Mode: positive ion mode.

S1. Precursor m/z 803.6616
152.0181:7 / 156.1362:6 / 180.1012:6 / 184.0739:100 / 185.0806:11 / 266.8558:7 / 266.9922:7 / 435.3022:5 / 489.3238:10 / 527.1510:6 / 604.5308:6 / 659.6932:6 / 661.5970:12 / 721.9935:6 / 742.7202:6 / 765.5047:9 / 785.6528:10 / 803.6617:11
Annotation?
The ion is C45H92N2O7P+. Observed at 8.9 min.
Assigned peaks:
180.1012 C10H14NO2+
184.0739 C5H15NO4P+
185.0806 C9H13O4+
785.6528 C45H90N2O6P+ (H2O lost)
803.6617 C45H92N2O7P+ (precursor)

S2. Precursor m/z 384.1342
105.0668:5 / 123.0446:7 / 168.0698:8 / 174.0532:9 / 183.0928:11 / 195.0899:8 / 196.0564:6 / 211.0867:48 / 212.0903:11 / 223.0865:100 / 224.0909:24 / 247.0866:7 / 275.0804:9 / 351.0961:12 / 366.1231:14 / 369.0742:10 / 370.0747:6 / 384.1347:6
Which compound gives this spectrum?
The ion is best explained as C16H15FN9O2+. Observed at 4.0 min.
Assigned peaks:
105.0668 C3H9N2O2+
123.0446 C7H7O2+
366.1231 C16H13FN9O+ (H2O lost)
384.1347 C16H15FN9O2+ (precursor)

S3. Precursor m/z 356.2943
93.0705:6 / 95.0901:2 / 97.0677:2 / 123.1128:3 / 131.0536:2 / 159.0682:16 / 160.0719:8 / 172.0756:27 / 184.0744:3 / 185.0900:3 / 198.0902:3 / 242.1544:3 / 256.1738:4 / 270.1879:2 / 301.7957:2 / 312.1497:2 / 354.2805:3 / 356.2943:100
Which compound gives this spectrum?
The ion is C24H38NO+. Observed at 8.7 min.
Assigned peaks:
93.0705 C7H9+
172.0756 C11H10NO+
242.1544 C16H20NO+
356.2943 C24H38NO+ (precursor)

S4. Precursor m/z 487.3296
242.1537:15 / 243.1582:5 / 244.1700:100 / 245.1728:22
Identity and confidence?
The ion is C32H43N2O2+. Observed at 5.4 min.
Assigned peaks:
242.1537 C16H20NO+
244.1700 C16H22NO+

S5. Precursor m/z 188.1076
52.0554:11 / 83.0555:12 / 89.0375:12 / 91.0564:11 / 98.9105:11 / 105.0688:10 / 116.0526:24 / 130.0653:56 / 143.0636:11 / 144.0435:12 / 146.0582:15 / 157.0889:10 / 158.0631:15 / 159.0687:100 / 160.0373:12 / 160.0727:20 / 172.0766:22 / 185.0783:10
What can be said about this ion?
C12H14NO+; most likely C12H13NO as [M+H]+. No structure assigned. Class: Quinolines and derivatives. Observed at 3.6 min.
Assigned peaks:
89.0375 C7H5+ (C5H9NO lost)
105.0688 C8H9+ (C4H5NO lost)
130.0653 C9H8N+ (C3H6O lost)
144.0435 C9H6NO+ (C3H8 lost)
172.0766 C11H10NO+ (CH4 lost)
Chance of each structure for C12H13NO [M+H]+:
2-propylquinolin-4-ol, CCCc1cc(=O)c2ccccc2[nH]1: 0.29
something else: 0.71

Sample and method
Species named by the depositors: Homo sapiens
Acquired on: maXis
Preparation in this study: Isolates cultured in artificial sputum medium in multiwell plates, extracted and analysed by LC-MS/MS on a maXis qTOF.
Medium: artificial sputum medium
Material: culture
Data set: CF Strains ASM Media
Accession: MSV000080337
